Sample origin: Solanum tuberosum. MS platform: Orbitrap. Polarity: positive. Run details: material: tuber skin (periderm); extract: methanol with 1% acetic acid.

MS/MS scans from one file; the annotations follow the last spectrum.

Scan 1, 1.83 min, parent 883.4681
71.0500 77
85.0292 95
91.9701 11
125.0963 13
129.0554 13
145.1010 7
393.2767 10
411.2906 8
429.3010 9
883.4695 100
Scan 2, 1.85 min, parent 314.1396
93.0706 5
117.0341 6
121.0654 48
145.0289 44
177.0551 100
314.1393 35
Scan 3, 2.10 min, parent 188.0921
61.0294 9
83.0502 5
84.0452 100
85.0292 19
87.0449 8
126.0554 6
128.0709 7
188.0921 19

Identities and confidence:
1 (883.4681): Ion formula C45H71O17+; adduct and structure open.
Ranked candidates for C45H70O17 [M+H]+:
- CC1CCC2(OC1)OC1CC3C4C(=O)C=C5CC(OC6OC(CO)C(OC7OC(C)C(O)C(O)C7O)C(O)C6OC6OC(C)C(O)C(O)C6O)CCC5(C)C4CCC3(C)C1C2C: 0.20
- CC1CCC2(OC1)OC1CC3C4CC=C5CC(OC6OC(CO)C(OC7OC(C)C(O)C(O)C7O)C(O)C6OC6OC(C)C(O)C(O)C6O)CCC5(C)C4CC(=O)C3(C)C1C2C: 0.19
- CC(C(=O)CCC(C)CO)=C1C(=O)CC2C3CCC4=CC(OC5OC(CO)C(O)C(OC6OC(C)C(O)C(O)C6O)C5OC5OC(C)C(O)C(O)C5O)CCC4(C)C3CCC12C: 0.04
- not listed: 0.57
Assigned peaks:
- m/z 71.0500 C4H7O+
- m/z 85.0292 C4H5O2+
- m/z 125.0963 C8H13O+
- m/z 129.0554 C6H9O3+
- m/z 145.1010 C11H13+
- m/z 411.2906 C27H39O3+
- m/z 429.3010 C27H41O4+
- m/z 883.4695 precursor
2 (314.1396): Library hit: feruloyltyramine; C18H19NO4; [M+H]+; COc1cc(C=CC(=O)NCCc2ccc(O)cc2)ccc1O.
Assigned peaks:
- m/z 93.0706 C7H9+
- m/z 117.0341 C8H5O+
- m/z 121.0654 C8H9O+
- m/z 145.0289 C9H5O2+
- m/z 177.0551 C10H9O3+ feruloyl acylium
- m/z 314.1393 precursor
3 (188.0921): Ion formula C8H14NO4+; adduct and structure open.
Ranked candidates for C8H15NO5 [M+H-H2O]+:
- 2-(Acetylamino)-2,6-Dideoxy-Alpha-Galactopyranose, CC(=O)NC1C(O)OC(C)C(O)C1O: 0.44
- N-(3,4,5-trihydroxy-6-methyloxan-2-yl)acetamide, CC(=O)NC1OC(C)C(O)C(O)C1O: 0.05
- not listed: 0.51
Assigned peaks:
- m/z 61.0294 C2H5O2+
- m/z 83.0502 C5H7O+
- m/z 84.0452 C4H6NO+
- m/z 85.0292 C4H5O2+
- m/z 87.0449 C4H7O2+
- m/z 126.0554 C6H8NO2+ (C2H6O2 lost)
- m/z 128.0709 C6H10NO2+ (C2H4O2 lost)
- m/z 188.0921 precursor
